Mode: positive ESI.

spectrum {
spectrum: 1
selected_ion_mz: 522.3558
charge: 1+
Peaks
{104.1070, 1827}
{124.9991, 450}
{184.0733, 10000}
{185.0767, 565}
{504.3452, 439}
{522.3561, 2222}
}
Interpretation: lysophosphatidylcholine; LPC 18:1; C26H52NO7P; [M+H]+. It comes off at 432 s.
Assigned peaks: 522.3561 precursor; 504.3452 C26H51NO6P+ loss of H2O; 184.0733 C5H15NO4P+; 124.9991 C2H6O4P+; 104.1070 C5H14NO+

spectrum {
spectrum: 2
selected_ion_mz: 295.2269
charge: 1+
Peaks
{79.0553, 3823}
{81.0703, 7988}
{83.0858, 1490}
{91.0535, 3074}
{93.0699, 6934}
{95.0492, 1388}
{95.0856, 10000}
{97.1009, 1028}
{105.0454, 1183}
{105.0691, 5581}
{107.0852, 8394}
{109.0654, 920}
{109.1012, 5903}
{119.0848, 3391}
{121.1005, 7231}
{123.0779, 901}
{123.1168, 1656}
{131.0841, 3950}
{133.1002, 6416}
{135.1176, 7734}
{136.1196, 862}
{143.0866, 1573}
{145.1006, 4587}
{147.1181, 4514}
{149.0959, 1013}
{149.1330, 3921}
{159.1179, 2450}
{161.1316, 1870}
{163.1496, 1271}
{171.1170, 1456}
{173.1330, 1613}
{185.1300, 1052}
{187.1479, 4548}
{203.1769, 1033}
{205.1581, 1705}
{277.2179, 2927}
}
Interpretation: Composition C18H31O3+; not identified further. It comes off at 430 s.
Assigned peaks: 205.1581 C14H21O+ loss of C4H10O2; 161.1316 C12H17+; 149.1330 C11H17+; 149.0959 C10H13O+; 145.1006 C11H13+; 135.1176 C10H15+; 133.1002 C10H13+; 123.1168 C9H15+; 121.1005 C9H13+; 119.0848 C9H11+; 109.1012 C8H13+; 109.0654 C7H9O+; 107.0852 C8H11+; 105.0691 C8H9+; 97.1009 C7H13+; 95.0856 C7H11+; 95.0492 C6H7O+; 93.0699 C7H9+; 91.0535 C7H7+; 83.0858 C6H11+; 81.0703 C6H9+

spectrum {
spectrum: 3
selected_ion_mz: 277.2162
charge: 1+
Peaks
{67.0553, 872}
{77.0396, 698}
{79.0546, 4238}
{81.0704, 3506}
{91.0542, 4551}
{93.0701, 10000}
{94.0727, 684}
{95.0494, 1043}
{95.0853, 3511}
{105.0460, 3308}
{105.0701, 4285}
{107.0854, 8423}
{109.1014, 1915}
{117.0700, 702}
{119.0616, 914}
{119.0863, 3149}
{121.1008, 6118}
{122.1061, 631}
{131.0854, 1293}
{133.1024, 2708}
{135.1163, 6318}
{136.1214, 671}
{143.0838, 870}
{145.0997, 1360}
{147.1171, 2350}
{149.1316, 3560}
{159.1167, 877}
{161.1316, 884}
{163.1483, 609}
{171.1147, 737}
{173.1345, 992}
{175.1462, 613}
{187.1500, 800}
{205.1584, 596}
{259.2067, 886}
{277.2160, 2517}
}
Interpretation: Composition C18H29O2+; not identified further. Possibly an in-source product of scan 2. It comes off at 430 s.
Assigned peaks: 277.2160 precursor; 259.2067 C18H27O+ loss of H2O; 205.1584 C14H21O+ loss of C4H8O; 163.1483 C12H19+; 161.1316 C12H17+; 159.1167 C12H15+; 149.1316 C11H17+; 147.1171 C11H15+; 135.1163 C10H15+; 131.0854 C10H11+; 121.1008 C9H13+; 119.0863 C9H11+; 117.0700 C9H9+; 109.1014 C8H13+; 107.0854 C8H11+; 105.0701 C8H9+; 95.0853 C7H11+; 95.0494 C6H7O+; 93.0701 C7H9+; 91.0542 C7H7+; 81.0704 C6H9+; 79.0546 C6H7+

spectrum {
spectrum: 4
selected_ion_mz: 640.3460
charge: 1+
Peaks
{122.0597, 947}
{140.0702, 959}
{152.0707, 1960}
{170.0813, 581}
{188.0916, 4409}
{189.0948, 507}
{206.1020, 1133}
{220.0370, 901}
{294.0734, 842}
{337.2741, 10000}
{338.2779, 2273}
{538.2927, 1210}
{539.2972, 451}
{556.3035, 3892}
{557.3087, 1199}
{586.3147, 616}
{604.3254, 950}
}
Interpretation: C29H55NO12P+; most likely C29H54NO12P as [M+H]+. No structure assigned. It comes off at 397 s.
Assigned peaks: 604.3254 C29H51NO10P+ loss of 2 H2O; 586.3147 C29H49NO9P+ loss of 3 H2O; 556.3035 C28H47NO8P+ loss of CH8O4; 538.2927 C28H45NO7P+; 337.2741 C21H37O3+; 294.0734 C10H17NO7P+; 220.0370 C7H11NO5P+; 206.1020 C8H16NO5+; 188.0916 C8H14NO4+; 170.0813 C8H12NO3+; 152.0707 C8H10NO2+; 140.0702 C7H10NO2+; 122.0597 C7H8NO+
Ranked candidates for C29H54NO12P [M+H]+: 44% CCCCCC=CCC=CCCCCCCCC(=O)OCC(O)COP(=O)(O)OCCNCC1(O)OCC(O)C(O)C1O; 27% CCCCCC=CCC=CCCCCCCCC(=O)OC(CO)COP(=O)(O)OCCNCC1(O)OCC(O)C(O)C1O; 6% Hexosyl LPE 18:2, CCCCCC=CCC=CCCCCCCCC(=O)OC(CO)COP(=O)(O)OCCNC1OC(CO)C(O)C(O)C1O; 23% not listed

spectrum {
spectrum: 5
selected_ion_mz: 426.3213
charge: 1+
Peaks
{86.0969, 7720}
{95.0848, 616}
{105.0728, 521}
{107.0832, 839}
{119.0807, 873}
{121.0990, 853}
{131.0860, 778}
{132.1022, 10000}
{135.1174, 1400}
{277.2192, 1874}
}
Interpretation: Level 3: related to FA 17:1 amide of leucine, with +CO2 (+43.9898 Da). So [M+H]+ of C24H43NO5. Probably a carboxyl group added; the site is not known. The scaffold is a hypothesis. It comes off at 343 s.
Assigned peaks: 135.1174 C10H15+; 132.1022 C6H14NO2+; 131.0860 C10H11+; 95.0848 C7H11+; 86.0969 C5H12N+

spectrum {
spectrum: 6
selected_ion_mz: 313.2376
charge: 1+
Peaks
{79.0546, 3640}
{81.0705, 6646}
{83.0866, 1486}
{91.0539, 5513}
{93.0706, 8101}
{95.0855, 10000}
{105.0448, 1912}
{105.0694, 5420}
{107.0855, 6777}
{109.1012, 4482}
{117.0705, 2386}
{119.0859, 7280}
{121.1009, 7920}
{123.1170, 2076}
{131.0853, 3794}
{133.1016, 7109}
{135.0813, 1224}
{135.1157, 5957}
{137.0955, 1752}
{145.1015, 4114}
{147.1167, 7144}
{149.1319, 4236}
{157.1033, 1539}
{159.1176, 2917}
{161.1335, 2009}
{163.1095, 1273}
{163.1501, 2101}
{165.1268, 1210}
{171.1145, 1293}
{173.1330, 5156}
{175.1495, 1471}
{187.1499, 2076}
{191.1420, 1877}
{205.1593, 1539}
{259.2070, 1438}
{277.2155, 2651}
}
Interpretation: Composition C18H33O4+; not identified further. It comes off at 361 s.
Assigned peaks: 277.2155 C18H29O2+ loss of 2 H2O; 259.2070 C18H27O+ loss of 3 H2O; 165.1268 C11H17O+; 159.1176 C12H15+; 149.1319 C11H17+; 147.1167 C11H15+; 145.1015 C11H13+; 137.0955 C9H13O+; 135.0813 C9H11O+; 133.1016 C10H13+; 131.0853 C10H11+; 123.1170 C9H15+; 121.1009 C9H13+; 119.0859 C9H11+; 117.0705 C9H9+; 109.1012 C8H13+; 107.0855 C8H11+; 105.0694 C8H9+; 95.0855 C7H11+; 93.0706 C7H9+; 91.0539 C7H7+; 81.0705 C6H9+; 79.0546 C6H7+

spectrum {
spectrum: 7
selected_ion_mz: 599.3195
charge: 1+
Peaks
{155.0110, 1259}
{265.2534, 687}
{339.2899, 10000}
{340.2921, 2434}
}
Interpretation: C27H52O12P+; most likely C27H51O12P as [M+H]+. No structure assigned. It comes off at 417 s.
Assigned peaks: 339.2899 C21H39O3+; 265.2534 C18H33O+; 155.0110 C3H8O5P+

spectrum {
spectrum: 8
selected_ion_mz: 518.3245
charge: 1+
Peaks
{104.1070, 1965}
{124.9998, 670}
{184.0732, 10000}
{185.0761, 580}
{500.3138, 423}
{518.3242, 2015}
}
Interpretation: Lipid: LPC 18:3 (C26H48NO7P, [M+H]+). The chain is known only by its carbons and double bonds. It comes off at 391 s.
Assigned peaks: 518.3242 precursor; 500.3138 C26H47NO6P+ loss of H2O; 184.0732 C5H15NO4P+; 124.9998 C2H6O4P+; 104.1070 C5H14NO+

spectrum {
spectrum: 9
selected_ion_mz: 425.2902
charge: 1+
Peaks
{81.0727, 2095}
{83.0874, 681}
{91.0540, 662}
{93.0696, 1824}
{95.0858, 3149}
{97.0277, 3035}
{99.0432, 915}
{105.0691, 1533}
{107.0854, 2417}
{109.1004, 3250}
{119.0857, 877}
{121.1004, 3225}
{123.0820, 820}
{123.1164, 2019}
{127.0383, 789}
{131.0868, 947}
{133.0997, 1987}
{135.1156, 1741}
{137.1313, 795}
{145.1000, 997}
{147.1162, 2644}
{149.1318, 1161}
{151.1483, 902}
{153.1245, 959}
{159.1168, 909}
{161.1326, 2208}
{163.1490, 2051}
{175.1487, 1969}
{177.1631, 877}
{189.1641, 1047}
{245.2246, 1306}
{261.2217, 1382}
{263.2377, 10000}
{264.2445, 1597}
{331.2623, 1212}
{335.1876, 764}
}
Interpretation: Composition C24H41O6+; not identified further. It comes off at 420 s.
Assigned peaks: 331.2623 C22H35O2+ loss of C2H6O4; 263.2377 C18H31O+; 261.2217 C18H29O+; 189.1641 C14H21+; 177.1631 C13H21+; 175.1487 C13H19+; 163.1490 C12H19+; 161.1326 C12H17+; 159.1168 C12H15+; 151.1483 C11H19+; 149.1318 C11H17+; 147.1162 C11H15+; 127.0383 C6H7O3+; 123.1164 C9H15+; 121.1004 C9H13+; 119.0857 C9H11+; 109.1004 C8H13+; 107.0854 C8H11+; 105.0691 C8H9+; 99.0432 C5H7O2+; 97.0277 C5H5O2+; 95.0858 C7H11+; 93.0696 C7H9+; 91.0540 C7H7+

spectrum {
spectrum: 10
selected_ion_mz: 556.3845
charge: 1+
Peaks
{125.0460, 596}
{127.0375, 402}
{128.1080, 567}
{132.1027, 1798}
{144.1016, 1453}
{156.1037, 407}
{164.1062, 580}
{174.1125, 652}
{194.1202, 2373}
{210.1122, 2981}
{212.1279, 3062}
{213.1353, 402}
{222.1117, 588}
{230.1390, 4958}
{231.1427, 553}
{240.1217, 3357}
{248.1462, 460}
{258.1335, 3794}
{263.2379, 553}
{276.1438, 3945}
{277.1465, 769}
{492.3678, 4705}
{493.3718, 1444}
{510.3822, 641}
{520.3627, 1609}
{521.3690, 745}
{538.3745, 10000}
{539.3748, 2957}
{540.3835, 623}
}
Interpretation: C30H54NO8+; most likely C30H53NO8 as [M+H]+. No structure assigned. It comes off at 427 s.
Assigned peaks: 538.3745 C30H52NO7+ loss of H2O; 520.3627 C30H50NO6+ loss of 2 H2O; 492.3678 C29H50NO5+ loss of CH2O2 + H2O; 276.1438 C12H22NO6+; 263.2379 C18H31O+; 258.1335 C12H20NO5+; 240.1217 C12H18NO4+; 230.1390 C11H20NO4+; 222.1117 C12H16NO3+; 212.1279 C11H18NO3+; 210.1122 C11H16NO3+; 174.1125 C8H16NO3+; 164.1062 C10H14NO+; 144.1016 C7H14NO2+; 132.1027 C6H14NO2+

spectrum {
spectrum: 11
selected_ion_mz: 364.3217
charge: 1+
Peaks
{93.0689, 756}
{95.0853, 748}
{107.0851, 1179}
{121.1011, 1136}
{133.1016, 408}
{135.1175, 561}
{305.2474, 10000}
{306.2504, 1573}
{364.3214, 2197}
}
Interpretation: C23H42NO2+; most likely C23H42NO2 as [M]+. No structure assigned. It comes off at 424 s.
Assigned peaks: 364.3214 precursor; 305.2474 C20H33O2+ loss of C3H9N; 135.1175 C10H15+; 133.1016 C10H13+; 121.1011 C9H13+; 107.0851 C8H11+; 95.0853 C7H11+; 93.0689 C7H9+

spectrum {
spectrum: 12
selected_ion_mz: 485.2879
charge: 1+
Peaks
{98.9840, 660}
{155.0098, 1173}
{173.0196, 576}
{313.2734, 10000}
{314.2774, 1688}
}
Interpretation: LPG 16:0, C22H45O9P, [M+H]+ (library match). Branching and the place of the chain on the backbone are not determined. It comes off at 427 s.
Assigned peaks: 313.2734 C19H37O3+; 155.0098 C3H8O5P+

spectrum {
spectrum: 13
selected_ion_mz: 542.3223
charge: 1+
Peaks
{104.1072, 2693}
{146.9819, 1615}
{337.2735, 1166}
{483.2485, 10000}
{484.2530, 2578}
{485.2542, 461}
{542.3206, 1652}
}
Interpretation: C26H50NNaO7P+; most likely C26H50NO7P as [M+Na]+. No structure assigned. It comes off at 409 s.
Assigned peaks: 483.2485 C23H41NaO7P+ loss of C3H9N; 337.2735 C21H37O3+; 146.9819 C2H5NaO4P+; 104.1072 C5H14NO+

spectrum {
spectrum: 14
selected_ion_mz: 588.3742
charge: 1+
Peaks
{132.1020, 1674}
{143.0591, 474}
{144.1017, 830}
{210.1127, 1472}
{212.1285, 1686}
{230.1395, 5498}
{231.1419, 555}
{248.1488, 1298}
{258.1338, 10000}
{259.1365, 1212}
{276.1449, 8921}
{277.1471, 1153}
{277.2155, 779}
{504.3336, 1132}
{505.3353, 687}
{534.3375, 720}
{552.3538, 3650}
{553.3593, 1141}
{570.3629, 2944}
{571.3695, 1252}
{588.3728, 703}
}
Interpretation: Ion C30H54NO10+; neutral C30H53NO10, RDBE 5; structure open. It comes off at 333 s.
Assigned peaks: 588.3728 precursor; 571.3695 C30H53NO9+•; 570.3629 C30H52NO9+ loss of H2O; 552.3538 C30H50NO8+ loss of 2 H2O; 505.3353 C26H49O9+ loss of C4H5NO; 504.3336 C29H46NO6+ loss of CH8O4; 277.2155 C18H29O2+; 276.1449 C12H22NO6+; 258.1338 C12H20NO5+; 248.1488 C11H22NO5+; 230.1395 C11H20NO4+; 212.1285 C11H18NO3+; 210.1127 C11H16NO3+; 144.1017 C7H14NO2+; 132.1020 C6H14NO2+

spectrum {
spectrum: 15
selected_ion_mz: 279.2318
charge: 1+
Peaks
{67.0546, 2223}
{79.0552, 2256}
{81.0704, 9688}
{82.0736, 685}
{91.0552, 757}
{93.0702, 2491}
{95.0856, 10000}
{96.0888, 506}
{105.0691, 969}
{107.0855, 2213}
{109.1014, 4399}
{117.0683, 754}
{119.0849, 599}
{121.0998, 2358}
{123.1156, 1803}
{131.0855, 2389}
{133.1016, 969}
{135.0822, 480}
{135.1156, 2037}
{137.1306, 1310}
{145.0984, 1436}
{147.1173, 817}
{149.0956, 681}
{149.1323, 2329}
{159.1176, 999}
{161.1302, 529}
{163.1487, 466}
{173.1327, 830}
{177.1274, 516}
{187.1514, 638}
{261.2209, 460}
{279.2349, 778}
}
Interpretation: Composition C18H31O2+; not identified further. Class: Fatty Acyls. It comes off at 423 s.
Assigned peaks: 279.2349 precursor; 261.2209 C18H29O+ loss of H2O; 177.1274 C12H17O+; 163.1487 C12H19+; 149.1323 C11H17+; 149.0956 C10H13O+; 147.1173 C11H15+; 133.1016 C10H13+; 131.0855 C10H11+; 119.0849 C9H11+; 109.1014 C8H13+; 107.0855 C8H11+; 105.0691 C8H9+; 95.0856 C7H11+; 93.0702 C7H9+; 91.0552 C7H7+; 81.0704 C6H9+; 79.0552 C6H7+; 67.0546 C5H7+

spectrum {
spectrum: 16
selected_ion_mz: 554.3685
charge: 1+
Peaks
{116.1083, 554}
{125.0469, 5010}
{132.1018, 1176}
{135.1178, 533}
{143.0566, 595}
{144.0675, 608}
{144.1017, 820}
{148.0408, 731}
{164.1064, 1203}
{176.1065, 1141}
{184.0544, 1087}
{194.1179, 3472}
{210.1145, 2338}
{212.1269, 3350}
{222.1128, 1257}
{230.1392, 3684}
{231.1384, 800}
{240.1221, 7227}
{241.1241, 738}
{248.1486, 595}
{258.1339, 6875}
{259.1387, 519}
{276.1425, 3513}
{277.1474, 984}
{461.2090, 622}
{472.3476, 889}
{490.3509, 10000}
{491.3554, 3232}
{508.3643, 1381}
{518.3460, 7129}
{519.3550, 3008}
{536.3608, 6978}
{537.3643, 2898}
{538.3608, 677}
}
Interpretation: Best ion formula, uncertain: C30H52NO8+. It comes off at 419 s.
Assigned peaks: 536.3608 C30H50NO7+ loss of H2O; 519.3550 C30H49NO6+•; 518.3460 C30H48NO6+ loss of 2 H2O; 508.3643 C29H50NO6+ loss of CH2O2; 490.3509 C29H48NO5+ loss of CH2O2 + H2O; 276.1425 C12H22NO6+; 258.1339 C12H20NO5+; 248.1486 C11H22NO5+; 240.1221 C12H18NO4+; 231.1384 C15H19O2+; 230.1392 C11H20NO4+; 222.1128 C12H16NO3+; 212.1269 C11H18NO3+; 194.1179 C11H16NO2+; 176.1065 C11H14NO+; 164.1064 C10H14NO+; 144.1017 C7H14NO2+; 132.1018 C6H14NO2+; 125.0469 C6H7NO2+•

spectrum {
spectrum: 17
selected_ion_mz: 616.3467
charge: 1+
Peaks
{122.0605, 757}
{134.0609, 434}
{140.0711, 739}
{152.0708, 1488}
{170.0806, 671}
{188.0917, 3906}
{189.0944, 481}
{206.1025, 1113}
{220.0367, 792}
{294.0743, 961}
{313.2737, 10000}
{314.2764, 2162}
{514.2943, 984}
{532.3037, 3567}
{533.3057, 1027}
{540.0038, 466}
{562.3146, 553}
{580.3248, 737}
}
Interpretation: C27H55NO12P+; most likely C27H54NO12P as [M+H]+. No structure assigned. It comes off at 409 s.
Assigned peaks: 580.3248 C27H51NO10P+ loss of 2 H2O; 562.3146 C27H49NO9P+ loss of 3 H2O; 532.3037 C26H47NO8P+ loss of CH8O4; 514.2943 C26H45NO7P+; 313.2737 C19H37O3+; 294.0743 C10H17NO7P+; 220.0367 C7H11NO5P+; 206.1025 C8H16NO5+; 188.0917 C8H14NO4+; 170.0806 C8H12NO3+; 152.0708 C8H10NO2+; 140.0711 C7H10NO2+; 134.0609 C8H8NO+; 122.0605 C7H8NO+
Ranked candidates for C27H54NO12P [M+H]+: 41% CCCCCCCCCCCCCCCC(=O)OCC(O)COP(=O)(O)OCCNCC1(O)OCC(O)C(O)C1O; 13% CCCCCCCCCCCCCCCC(=O)OC(CO)COP(=O)(O)OCCNCC1(O)OCC(O)C(O)C1O; 46% not listed

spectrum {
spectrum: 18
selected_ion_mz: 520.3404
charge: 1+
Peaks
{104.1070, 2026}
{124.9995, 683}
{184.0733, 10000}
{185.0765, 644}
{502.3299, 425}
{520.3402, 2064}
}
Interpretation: Lipid: LPC 18:2 (C26H50NO7P, [M+H]+). It comes off at 410 s.
Assigned peaks: 520.3402 precursor; 502.3299 C26H49NO6P+ loss of H2O; 184.0733 C5H15NO4P+; 124.9995 C2H6O4P+; 104.1070 C5H14NO+

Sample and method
Source given for the study: food metagenome
Acquired on: maXis
Preparation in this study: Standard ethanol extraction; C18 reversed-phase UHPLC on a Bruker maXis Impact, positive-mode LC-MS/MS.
Material: Nekton recovering supplement for insect eating birds
Method: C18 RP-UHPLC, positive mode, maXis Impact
Extract: ethanol
Project: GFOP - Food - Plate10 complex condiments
